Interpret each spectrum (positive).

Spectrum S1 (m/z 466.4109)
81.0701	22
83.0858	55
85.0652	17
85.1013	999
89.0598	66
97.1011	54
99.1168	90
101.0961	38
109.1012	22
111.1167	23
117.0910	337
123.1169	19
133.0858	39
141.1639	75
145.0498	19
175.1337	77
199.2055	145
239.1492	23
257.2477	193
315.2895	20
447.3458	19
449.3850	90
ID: Ion C25H56NO6+, likely [M+NH4]+ of C25H52O6; structure open. tR 11.5 min.
Candidates for C25H52O6 [M+NH4]+, with the chance of each: CCCCCCCCCCOCC(C)OCC(C)OCC(C)OCC(C)OCC(C)O (in silico) (19%); CCCCCCCCCCOC(C)COC(C)COC(C)COC(C)COC(C)CO (4%); none of these (77%)
Annotated peaks: m/z 449.3850 C25H53O6+ (loss of NH3); m/z 199.2055 C13H27O+; m/z 175.1337 C9H19O3+; m/z 141.1639 C10H21+; m/z 117.0910 C6H13O2+; m/z 99.1168 C7H15+; m/z 97.1011 C7H13+; m/z 85.1013 C6H13+; m/z 83.0858 C6H11+

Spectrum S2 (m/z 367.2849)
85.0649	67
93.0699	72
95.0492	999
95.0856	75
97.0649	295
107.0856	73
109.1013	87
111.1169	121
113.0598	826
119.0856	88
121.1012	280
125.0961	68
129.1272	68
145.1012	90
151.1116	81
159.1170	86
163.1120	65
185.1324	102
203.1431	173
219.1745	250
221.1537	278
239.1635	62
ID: The ion is C22H39O4+. tR 10.9 min.
Annotated peaks: m/z 239.1635 C14H23O3+; m/z 221.1537 C14H21O2+; m/z 219.1745 C15H23O+; m/z 185.1324 C14H17+; m/z 163.1120 C11H15O+; m/z 159.1170 C12H15+; m/z 151.1116 C10H15O+; m/z 145.1012 C11H13+; m/z 129.1272 C8H17O+; m/z 125.0961 C8H13O+; m/z 119.0856 C9H11+; m/z 113.0598 C6H9O2+; m/z 111.1169 C8H15+; m/z 109.1013 C8H13+; m/z 107.0856 C8H11+; m/z 97.0649 C6H9O+; m/z 95.0856 C7H11+; m/z 95.0492 C6H7O+; m/z 93.0699 C7H9+; m/z 85.0649 C5H9O+

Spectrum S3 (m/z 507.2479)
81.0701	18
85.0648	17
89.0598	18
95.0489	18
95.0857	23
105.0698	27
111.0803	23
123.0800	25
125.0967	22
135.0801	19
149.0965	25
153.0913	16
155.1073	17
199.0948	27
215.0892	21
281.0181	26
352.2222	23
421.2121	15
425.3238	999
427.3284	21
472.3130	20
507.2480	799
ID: Unknown. tR 11.2 min.

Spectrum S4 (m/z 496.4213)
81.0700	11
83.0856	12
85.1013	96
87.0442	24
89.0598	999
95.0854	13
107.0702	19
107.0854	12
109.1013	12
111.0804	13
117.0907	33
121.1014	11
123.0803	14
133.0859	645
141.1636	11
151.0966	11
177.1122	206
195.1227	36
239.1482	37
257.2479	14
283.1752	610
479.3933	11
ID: Ion C26H58NO7+, likely [M+NH4]+ of C26H54O7; structure open. Class: Organooxygen compounds. tR 11.3 min.
Candidates for C26H54O7 [M+NH4]+, with the chance of each: 3,6,9,12,15,18-Hexaoxadotriacontan-1-ol, CCCCCCCCCCCCCCOCCOCCOCCOCCOCCOCCO (30%); CCCCCCCCCCCCC(C)OCCOCCOCCOCCOCCOCCO (in silico) (7%); none of these (63%)
Annotated peaks: m/z 283.1752 C12H27O7+; m/z 85.1013 C6H13+

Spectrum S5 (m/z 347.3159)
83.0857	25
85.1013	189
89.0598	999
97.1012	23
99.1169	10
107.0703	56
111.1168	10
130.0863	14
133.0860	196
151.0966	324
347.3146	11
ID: The ion is C20H43O4+. Class: Organooxygen compounds. tR 11.4 min.
Annotated peaks: m/z 347.3146 precursor; m/z 151.0966 C6H15O4+; m/z 107.0703 C4H11O3+; m/z 85.1013 C6H13+

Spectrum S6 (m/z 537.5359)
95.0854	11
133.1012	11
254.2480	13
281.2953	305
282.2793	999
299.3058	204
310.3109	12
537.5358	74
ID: Ion C34H69N2O2+, likely [M+H]+ of C34H68N2O2; structure open. Class: Fatty Acyls. tR 11.5 min.
Candidates for C34H68N2O2 [M+H]+, with the chance of each: N-[2-(hexadecanoylamino)ethyl]hexadecanamide, CCCCCCCCCCCCCCCC(=O)NCCNC(=O)CCCCCCCCCCCCCCC (55%); 2-hexyl-N-[2-(2-hexyldecanoylamino)ethyl]decanamide, CCCCCCCCC(CCCCCC)C(=O)NCCNC(=O)C(CCCCCC)CCCCCCCC (4%); none of these (41%)
Annotated peaks: m/z 537.5358 precursor; m/z 299.3058 C18H39N2O+; m/z 282.2793 C18H36NO+; m/z 281.2953 C18H37N2+

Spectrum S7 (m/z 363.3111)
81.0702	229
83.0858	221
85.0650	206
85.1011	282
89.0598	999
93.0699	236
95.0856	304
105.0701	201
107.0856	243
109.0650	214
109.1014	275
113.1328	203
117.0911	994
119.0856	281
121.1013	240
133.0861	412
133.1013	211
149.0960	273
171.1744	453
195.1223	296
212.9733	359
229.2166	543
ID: Ion C20H43O5+, likely [M+H]+ of C20H42O5; structure open. Class: Organooxygen compounds. tR 10.9 min.
Annotated peaks: m/z 229.2166 C14H29O2+; m/z 195.1223 C8H19O5+; m/z 171.1744 C11H23O+; m/z 119.0856 C9H11+; m/z 117.0911 C6H13O2+; m/z 113.1328 C8H17+; m/z 109.1014 C8H13+; m/z 109.0650 C7H9O+; m/z 107.0856 C8H11+; m/z 105.0701 C8H9+; m/z 95.0856 C7H11+; m/z 93.0699 C7H9+; m/z 85.1011 C6H13+; m/z 85.0650 C5H9O+; m/z 83.0858 C6H11+; m/z 81.0702 C6H9+

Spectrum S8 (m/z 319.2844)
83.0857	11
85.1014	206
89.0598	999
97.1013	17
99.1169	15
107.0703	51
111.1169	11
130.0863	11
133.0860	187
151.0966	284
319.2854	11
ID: Formula C18H38O4, ion [M+H]+. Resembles Triethylene Glycol Monododecyl Ether (C(COCCOCCCCCCCCCCCC)OCCO) but not peak for peak; possibly an isomer. The spectrum does not place double bonds or branches. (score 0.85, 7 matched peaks). tR 10.9 min.
Annotated peaks: m/z 319.2854 precursor; m/z 151.0966 C6H15O4+; m/z 107.0703 C4H11O3+; m/z 99.1169 C7H15+; m/z 97.1013 C7H13+; m/z 85.1014 C6H13+

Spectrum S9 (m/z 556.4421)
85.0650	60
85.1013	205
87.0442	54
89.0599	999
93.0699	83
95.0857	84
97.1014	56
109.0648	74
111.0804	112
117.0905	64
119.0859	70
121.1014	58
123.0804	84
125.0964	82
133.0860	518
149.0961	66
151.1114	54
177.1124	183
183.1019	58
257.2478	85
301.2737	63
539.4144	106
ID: Ion C28H62NO9+, likely [M+NH4]+ of C28H58O9; structure open. Class: Organooxygen compounds. tR 10.9 min.
Candidates for C28H58O9 [M+NH4]+, with the chance of each: Octaethylene glycol monododecyl ether, CCCCCCCCCCCCOCCOCCOCCOCCOCCOCCOCCOCCO (49%); none of these (51%)
Annotated peaks: m/z 539.4144 C28H59O9+ (loss of NH3); m/z 301.2737 C18H37O3+; m/z 257.2478 C16H33O2+; m/z 183.1019 C10H15O3+; m/z 177.1124 C8H17O4+; m/z 151.1114 C10H15O+; m/z 125.0964 C8H13O+; m/z 119.0859 C9H11+; m/z 117.0905 C6H13O2+; m/z 111.0804 C7H11O+; m/z 109.0648 C7H9O+; m/z 97.1014 C7H13+; m/z 95.0857 C7H11+; m/z 93.0699 C7H9+; m/z 89.0599 C4H9O2+; m/z 87.0442 C4H7O2+; m/z 85.1013 C6H13+; m/z 85.0650 C5H9O+

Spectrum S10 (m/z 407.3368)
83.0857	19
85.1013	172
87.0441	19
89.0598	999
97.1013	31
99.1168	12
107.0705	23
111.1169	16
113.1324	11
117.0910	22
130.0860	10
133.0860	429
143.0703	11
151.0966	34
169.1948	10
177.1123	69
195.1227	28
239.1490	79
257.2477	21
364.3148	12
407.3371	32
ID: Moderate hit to Laureth-5, CCCCCCCCCCCCOCCOCCOCCOCCOCCO; C22H46O6 as [M+H]+. The formula is firmer than the structure. The spectrum does not place double bonds or branches. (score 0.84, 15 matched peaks). tR 10.9 min.
Annotated peaks: m/z 407.3371 precursor; m/z 239.1490 C10H23O6+; m/z 195.1227 C8H19O5+; m/z 169.1948 C12H25+; m/z 151.0966 C6H15O4+; m/z 117.0910 C6H13O2+; m/z 113.1324 C8H17+; m/z 111.1169 C8H15+; m/z 99.1168 C7H15+; m/z 97.1013 C7H13+; m/z 87.0441 C4H7O2+; m/z 85.1013 C6H13+; m/z 83.0857 C6H11+

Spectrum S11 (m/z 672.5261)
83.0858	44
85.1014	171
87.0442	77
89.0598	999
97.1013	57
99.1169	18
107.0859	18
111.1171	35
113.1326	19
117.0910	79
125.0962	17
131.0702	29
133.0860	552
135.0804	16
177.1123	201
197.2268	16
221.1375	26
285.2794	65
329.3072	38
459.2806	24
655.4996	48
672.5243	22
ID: Ion C34H74NO11+, likely [M+NH4]+ of C34H70O11; structure open. Class: Organooxygen compounds. tR 11.3 min.
Candidates for C34H70O11 [M+NH4]+, with the chance of each: CCCCCCCCCCCCCCOCCOCCOCCOCCOCCOCCOCCOCCOCCOCCO (50%); none of these (50%)
Annotated peaks: m/z 672.5243 precursor; m/z 655.4996 C34H71O11+ (loss of NH3); m/z 285.2794 C18H37O2+; m/z 177.1123 C8H17O4+; m/z 117.0910 C6H13O2+; m/z 97.1013 C7H13+; m/z 89.0598 C4H9O2+; m/z 87.0442 C4H7O2+; m/z 85.1014 C6H13+; m/z 83.0858 C6H11+

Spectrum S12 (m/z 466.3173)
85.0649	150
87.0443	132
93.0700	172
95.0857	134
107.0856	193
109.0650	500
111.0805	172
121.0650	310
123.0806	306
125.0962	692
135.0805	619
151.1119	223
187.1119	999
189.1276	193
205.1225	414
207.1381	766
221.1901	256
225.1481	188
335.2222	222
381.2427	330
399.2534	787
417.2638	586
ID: Ion C26H44NO6+, likely [M+NH4]+ of C26H40O6; structure open. tR 11.0 min.
Annotated peaks: m/z 417.2638 C25H37O5+ (loss of CH7NO); m/z 399.2534 C25H35O4+ (loss of CH9NO2); m/z 381.2427 C25H33O3+ (loss of CH11NO3); m/z 335.2222 C20H31O4+; m/z 225.1481 C13H21O3+; m/z 221.1901 C15H25O+; m/z 207.1381 C13H19O2+; m/z 205.1225 C13H17O2+; m/z 189.1276 C13H17O+; m/z 187.1119 C13H15O+; m/z 151.1119 C10H15O+; m/z 125.0962 C8H13O+; m/z 121.0650 C8H9O+; m/z 111.0805 C7H11O+; m/z 109.0650 C7H9O+; m/z 107.0856 C8H11+; m/z 95.0857 C7H11+; m/z 93.0700 C7H9+; m/z 87.0443 C4H7O2+; m/z 85.0649 C5H9O+

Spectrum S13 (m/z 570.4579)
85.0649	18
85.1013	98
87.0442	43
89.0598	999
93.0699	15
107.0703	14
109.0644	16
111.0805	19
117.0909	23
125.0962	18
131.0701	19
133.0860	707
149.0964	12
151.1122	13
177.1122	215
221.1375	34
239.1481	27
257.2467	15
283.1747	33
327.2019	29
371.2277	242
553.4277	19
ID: Ion C29H64NO9+, likely [M+NH4]+ of C29H60O9; structure open. Class: Organooxygen compounds. tR 11.0 min.
Candidates for C29H60O9 [M+NH4]+, with the chance of each: CCCCCCCCCCCC(C)OCCOCCOCCOCCOCCOCCOCCOCCO (26%); CCCCCCCCCCCCCOCCOCCOCCOCCOCCOCCOCCOCCO (14%); CCCCCCCCCCC(CC)OCCOCCOCCOCCOCCOCCOCCOCCO (in silico) (4%); CCCCCCC(CCCCCC)OCCOCCOCCOCCOCCOCCOCCOCCO (in silico) (3%); none of these (53%)
Annotated peaks: m/z 371.2277 C16H35O9+; m/z 177.1122 C8H17O4+; m/z 89.0598 C4H9O2+; m/z 87.0442 C4H7O2+; m/z 85.1013 C6H13+

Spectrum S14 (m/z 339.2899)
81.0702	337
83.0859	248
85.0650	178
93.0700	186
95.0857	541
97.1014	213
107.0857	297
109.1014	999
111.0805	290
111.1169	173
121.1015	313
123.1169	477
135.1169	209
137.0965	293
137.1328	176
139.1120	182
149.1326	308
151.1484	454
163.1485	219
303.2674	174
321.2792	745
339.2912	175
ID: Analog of FA 20:2; mass difference +30.0106, +CH2O. (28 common, 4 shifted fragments) So [M+H]+ of C21H38O3. Treat the relationship as a lead only. tR 10.8 min.
Annotated peaks: m/z 339.2912 precursor; m/z 321.2792 C21H37O2+ (loss of H2O); m/z 303.2674 C21H35O+ (loss of 2 H2O); m/z 163.1485 C12H19+; m/z 151.1484 C11H19+; m/z 149.1326 C11H17+; m/z 139.1120 C9H15O+; m/z 137.1328 C10H17+; m/z 137.0965 C9H13O+; m/z 135.1169 C10H15+; m/z 123.1169 C9H15+; m/z 111.1169 C8H15+; m/z 111.0805 C7H11O+; m/z 109.1014 C8H13+; m/z 107.0857 C8H11+; m/z 97.1014 C7H13+; m/z 95.0857 C7H11+; m/z 93.0700 C7H9+; m/z 85.0650 C5H9O+; m/z 83.0859 C6H11+; m/z 81.0702 C6H9+

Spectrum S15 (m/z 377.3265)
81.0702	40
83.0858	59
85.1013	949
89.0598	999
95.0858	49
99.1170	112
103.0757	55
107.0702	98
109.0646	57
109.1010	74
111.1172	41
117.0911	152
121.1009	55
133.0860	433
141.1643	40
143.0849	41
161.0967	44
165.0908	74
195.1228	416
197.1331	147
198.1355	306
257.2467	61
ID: Ion C21H45O5+, likely [M+H]+ of C21H44O5; structure open. Class: Organooxygen compounds. tR 11.1 min.
Annotated peaks: m/z 257.2467 C16H33O2+; m/z 195.1228 C8H19O5+; m/z 117.0911 C6H13O2+; m/z 111.1172 C8H15+; m/z 109.1010 C8H13+; m/z 109.0646 C7H9O+; m/z 107.0702 C4H11O3+; m/z 103.0757 C5H11O2+; m/z 99.1170 C7H15+; m/z 95.0858 C7H11+; m/z 85.1013 C6H13+; m/z 83.0858 C6H11+; m/z 81.0702 C6H9+

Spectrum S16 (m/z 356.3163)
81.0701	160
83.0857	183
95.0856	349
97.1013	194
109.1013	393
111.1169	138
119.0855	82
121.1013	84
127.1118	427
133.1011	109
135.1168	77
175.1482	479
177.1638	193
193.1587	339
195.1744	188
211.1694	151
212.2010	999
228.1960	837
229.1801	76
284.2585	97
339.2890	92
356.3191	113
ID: The ion is C21H42NO3+. tR 11.0 min.
Annotated peaks: m/z 356.3191 precursor; m/z 339.2890 C21H39O3+ (loss of NH3); m/z 284.2585 C17H34NO2+ (loss of C4H8O); m/z 229.1801 C13H25O3+; m/z 228.1960 C13H26NO2+; m/z 212.2010 C13H26NO+; m/z 211.1694 C13H23O2+; m/z 195.1744 C13H23O+; m/z 193.1587 C13H21O+; m/z 177.1638 C13H21+; m/z 175.1482 C13H19+; m/z 135.1168 C10H15+; m/z 127.1118 C8H15O+; m/z 119.0855 C9H11+; m/z 111.1169 C8H15+; m/z 109.1013 C8H13+; m/z 97.1013 C7H13+; m/z 95.0856 C7H11+; m/z 83.0857 C6H11+; m/z 81.0701 C6H9+

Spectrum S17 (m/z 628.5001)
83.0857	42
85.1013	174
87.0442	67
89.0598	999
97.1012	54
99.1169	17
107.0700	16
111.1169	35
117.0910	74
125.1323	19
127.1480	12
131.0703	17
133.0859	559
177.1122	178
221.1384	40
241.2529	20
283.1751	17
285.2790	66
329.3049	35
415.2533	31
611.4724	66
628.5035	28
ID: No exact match. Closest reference: Polidocanol, CCCCCCCCCCCCOCCOCCOCCOCCOCCOCCOCCOCCOCCO ([M+NH4]+ 600.4681), shifted by +28.0313 (+C2H4). 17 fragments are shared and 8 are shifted. Formula C32H66O10, [M+NH4]+. Probably C2H4 more (chain two carbons longer, or two methyls); the site is not known. tR 11.3 min.
Annotated peaks: m/z 628.5035 precursor; m/z 611.4724 C32H67O10+ (loss of NH3); m/z 415.2533 C18H39O10+; m/z 329.3049 C20H41O3+; m/z 285.2790 C18H37O2+; m/z 283.1751 C12H27O7+; m/z 241.2529 C16H33O+; m/z 221.1384 C10H21O5+; m/z 177.1122 C8H17O4+; m/z 131.0703 C6H11O3+; m/z 127.1480 C9H19+; m/z 125.1323 C9H17+; m/z 117.0910 C6H13O2+; m/z 111.1169 C8H15+; m/z 107.0700 C4H11O3+; m/z 99.1169 C7H15+; m/z 97.1012 C7H13+; m/z 89.0598 C4H9O2+; m/z 87.0442 C4H7O2+; m/z 85.1013 C6H13+; m/z 83.0857 C6H11+

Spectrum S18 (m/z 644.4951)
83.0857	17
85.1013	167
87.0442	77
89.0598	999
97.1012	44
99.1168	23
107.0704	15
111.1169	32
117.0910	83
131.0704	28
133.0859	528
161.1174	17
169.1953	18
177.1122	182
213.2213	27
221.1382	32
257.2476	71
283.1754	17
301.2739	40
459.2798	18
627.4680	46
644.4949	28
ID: Level 3: related to the [M+NH4]+ ion of Polidocanol, CCCCCCCCCCCCOCCOCCOCCOCCOCCOCCOCCOCCOCCO, with +C2H4O (+44.0262 Da). 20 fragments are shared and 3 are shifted. Likely C32H66O11, observed as [M+NH4]+. The scaffold is a hypothesis. tR 10.8 min.
Annotated peaks: m/z 644.4949 precursor; m/z 627.4680 C32H67O11+ (loss of NH3); m/z 459.2798 C20H43O11+; m/z 301.2739 C18H37O3+; m/z 283.1754 C12H27O7+; m/z 257.2476 C16H33O2+; m/z 221.1382 C10H21O5+; m/z 213.2213 C14H29O+; m/z 177.1122 C8H17O4+; m/z 169.1953 C12H25+; m/z 161.1174 C8H17O3+; m/z 131.0704 C6H11O3+; m/z 117.0910 C6H13O2+; m/z 111.1169 C8H15+; m/z 107.0704 C4H11O3+; m/z 99.1168 C7H15+; m/z 97.1012 C7H13+; m/z 89.0598 C4H9O2+; m/z 87.0442 C4H7O2+; m/z 85.1013 C6H13+; m/z 83.0857 C6H11+

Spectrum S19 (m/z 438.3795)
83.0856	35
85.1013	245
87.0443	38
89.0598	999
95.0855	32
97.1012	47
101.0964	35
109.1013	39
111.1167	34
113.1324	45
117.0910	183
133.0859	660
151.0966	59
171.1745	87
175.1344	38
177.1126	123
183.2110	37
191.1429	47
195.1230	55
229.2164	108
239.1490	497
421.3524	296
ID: Ion C23H52NO6+, likely [M+NH4]+ of C23H48O6; structure open. tR 11.0 min.
Candidates for C23H48O6 [M+NH4]+, with the chance of each: 2-[2-[2-[2-(2-tridecoxyethoxy)ethoxy]ethoxy]ethoxy]ethanol, CCCCCCCCCCCCCOCCOCCOCCOCCOCCO (30%); none of these (70%)
Annotated peaks: m/z 421.3524 C23H49O6+ (loss of NH3); m/z 239.1490 C10H23O6+; m/z 229.2164 C14H29O2+; m/z 195.1230 C8H19O5+; m/z 191.1429 C13H19O+; m/z 171.1745 C11H23O+; m/z 151.0966 C6H15O4+; m/z 117.0910 C6H13O2+; m/z 113.1324 C8H17+; m/z 97.1012 C7H13+; m/z 85.1013 C6H13+

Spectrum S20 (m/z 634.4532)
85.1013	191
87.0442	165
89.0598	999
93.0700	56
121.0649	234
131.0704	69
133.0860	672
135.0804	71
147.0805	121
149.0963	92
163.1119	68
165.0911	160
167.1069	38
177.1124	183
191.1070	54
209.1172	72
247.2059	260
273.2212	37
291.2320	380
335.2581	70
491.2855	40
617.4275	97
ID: C33H60O10, seen as [M+NH4]+. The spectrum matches Nonoxynol-9, CCCCCCCCCc1ccc(OCCOCCOCCOCCOCCOCCOCCOCCOCCO)cc1 (MSI level 2). tR 10.7 min.
Annotated peaks: m/z 617.4275 C33H61O10+ (loss of NH3); m/z 491.2855 C24H43O10+; m/z 335.2581 C21H35O3+; m/z 291.2320 C19H31O2+; m/z 273.2212 C19H29O+; m/z 247.2059 C17H27O+; m/z 209.1172 C12H17O3+; m/z 191.1070 C12H15O2+; m/z 177.1124 C8H17O4+; m/z 165.0911 C10H13O2+; m/z 163.1119 C11H15O+; m/z 147.0805 C10H11O+; m/z 131.0704 C6H11O3+; m/z 121.0649 C8H9O+; m/z 93.0700 C7H9+; m/z 89.0598 C4H9O2+; m/z 87.0442 C4H7O2+; m/z 85.1013 C6H13+

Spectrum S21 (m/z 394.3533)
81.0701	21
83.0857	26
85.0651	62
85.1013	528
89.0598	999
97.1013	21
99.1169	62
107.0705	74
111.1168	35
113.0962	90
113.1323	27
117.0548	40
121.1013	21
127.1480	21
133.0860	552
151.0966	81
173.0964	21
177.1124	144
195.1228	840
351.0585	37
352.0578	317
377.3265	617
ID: Ion C21H48NO5+, likely [M+NH4]+ of C21H44O5; structure open. Class: Organooxygen compounds. tR 10.9 min.
Candidates for C21H44O5 [M+NH4]+, with the chance of each: 2-[2-[2-(2-tridecoxyethoxy)ethoxy]ethoxy]ethanol, CCCCCCCCCCCCCOCCOCCOCCOCCO (39%); 2-[2-[2-[2-(11-methyldodecoxy)ethoxy]ethoxy]ethoxy]ethanol, CC(C)CCCCCCCCCCOCCOCCOCCOCCO (11%); CCCCCCCCCC(C)CCOCCOCCOCCOCCO (in silico) (3%); none of these (47%)
Annotated peaks: m/z 377.3265 C21H45O5+ (loss of NH3); m/z 195.1228 C8H19O5+; m/z 151.0966 C6H15O4+; m/z 117.0548 C5H9O3+; m/z 113.0962 C7H13O+; m/z 107.0705 C4H11O3+; m/z 99.1169 C7H15+; m/z 85.1013 C6H13+; m/z 85.0651 C5H9O+

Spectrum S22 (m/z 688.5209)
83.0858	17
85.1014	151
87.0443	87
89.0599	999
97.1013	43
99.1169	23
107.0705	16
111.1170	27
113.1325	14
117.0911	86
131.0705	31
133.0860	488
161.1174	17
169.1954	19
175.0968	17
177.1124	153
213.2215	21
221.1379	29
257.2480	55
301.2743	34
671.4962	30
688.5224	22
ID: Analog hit: Polidocanol | CCCCCCCCCCCCOCCOCCOCCOCCOCCOCCOCCOCCOCCO | [M+NH4]+ | delta +88.0524 | +C4H8O2. 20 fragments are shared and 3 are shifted. So [M+NH4]+ of C34H70O12. Treat the relationship as a lead only. tR 10.8 min.
Annotated peaks: m/z 688.5224 precursor; m/z 671.4962 C34H71O12+ (loss of NH3); m/z 301.2743 C18H37O3+; m/z 257.2480 C16H33O2+; m/z 221.1379 C10H21O5+; m/z 213.2215 C14H29O+; m/z 177.1124 C8H17O4+; m/z 175.0968 C8H15O4+; m/z 169.1954 C12H25+; m/z 161.1174 C8H17O3+; m/z 131.0705 C6H11O3+; m/z 117.0911 C6H13O2+; m/z 113.1325 C8H17+; m/z 111.1170 C8H15+; m/z 107.0705 C4H11O3+; m/z 99.1169 C7H15+; m/z 97.1013 C7H13+; m/z 89.0599 C4H9O2+; m/z 87.0443 C4H7O2+; m/z 85.1014 C6H13+; m/z 83.0858 C6H11+

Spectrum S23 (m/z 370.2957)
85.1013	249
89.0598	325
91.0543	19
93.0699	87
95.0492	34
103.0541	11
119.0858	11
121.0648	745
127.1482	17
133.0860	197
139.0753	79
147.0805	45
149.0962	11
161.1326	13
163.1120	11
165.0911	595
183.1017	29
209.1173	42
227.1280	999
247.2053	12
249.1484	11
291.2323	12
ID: Ion C21H40NO4+, likely [M+NH4]+ of C21H36O4; structure open. Class: Phenol ethers. tR 10.7 min.
Candidates for C21H36O4 [M+NH4]+, with the chance of each: CCCCCCC(C)(C)c1ccc(OCCOCCOCCO)cc1 (29%); none of these (71%)
Annotated peaks: m/z 227.1280 C12H19O4+; m/z 165.0911 C10H13O2+; m/z 147.0805 C10H11O+; m/z 139.0753 C8H11O2+; m/z 121.0648 C8H9O+; m/z 93.0699 C7H9+; m/z 85.1013 C6H13+

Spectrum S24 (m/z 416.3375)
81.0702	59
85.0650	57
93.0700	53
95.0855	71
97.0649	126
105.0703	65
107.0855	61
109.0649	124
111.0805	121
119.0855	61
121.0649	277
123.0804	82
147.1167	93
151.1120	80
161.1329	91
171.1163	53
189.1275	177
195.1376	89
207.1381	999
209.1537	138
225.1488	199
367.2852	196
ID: Tentative composition C23H46NO5+. tR 11.5 min.
Annotated peaks: m/z 367.2852 C22H39O4+ (loss of CH7NO); m/z 225.1488 C13H21O3+; m/z 209.1537 C13H21O2+; m/z 207.1381 C13H19O2+; m/z 195.1376 C12H19O2+; m/z 189.1275 C13H17O+; m/z 171.1163 C13H15+; m/z 161.1329 C12H17+; m/z 151.1120 C10H15O+; m/z 147.1167 C11H15+; m/z 121.0649 C8H9O+; m/z 119.0855 C9H11+; m/z 111.0805 C7H11O+; m/z 109.0649 C7H9O+; m/z 107.0855 C8H11+; m/z 105.0703 C8H9+; m/z 97.0649 C6H9O+; m/z 95.0855 C7H11+; m/z 93.0700 C7H9+; m/z 85.0650 C5H9O+; m/z 81.0702 C6H9+

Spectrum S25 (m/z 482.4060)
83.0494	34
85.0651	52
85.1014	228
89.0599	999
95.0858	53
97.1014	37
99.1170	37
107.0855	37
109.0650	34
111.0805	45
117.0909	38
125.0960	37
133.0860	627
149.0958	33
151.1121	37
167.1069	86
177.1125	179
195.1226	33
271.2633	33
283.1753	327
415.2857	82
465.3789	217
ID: Ion C25H56NO7+, likely [M+NH4]+ of C25H52O7; structure open. tR 11.0 min.
Candidates for C25H52O7 [M+NH4]+, with the chance of each: CCCCCCCCCCCCCOCCOCCOCCOCCOCCOCCO (30%); CC(C)CCCCCCCCCCOCCOCCOCCOCCOCCOCCO (9%); none of these (61%)
Annotated peaks: m/z 465.3789 C25H53O7+ (loss of NH3); m/z 283.1753 C12H27O7+; m/z 167.1069 C10H15O2+; m/z 111.0805 C7H11O+; m/z 95.0858 C7H11+; m/z 85.1014 C6H13+; m/z 85.0651 C5H9O+

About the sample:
Source given for the study: environmental samples
Mass spectrometer: Q Exactive
Preparation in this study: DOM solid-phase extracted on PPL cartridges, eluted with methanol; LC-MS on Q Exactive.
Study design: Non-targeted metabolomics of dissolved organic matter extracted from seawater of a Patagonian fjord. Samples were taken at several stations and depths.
Sample metadata: extract: PPL solid-phase extraction, methanol; material: seawater dissolved organic matter (PPL extract); setting: water depth 12 m
Title: DOM - Patagonia Fjord
Keywords: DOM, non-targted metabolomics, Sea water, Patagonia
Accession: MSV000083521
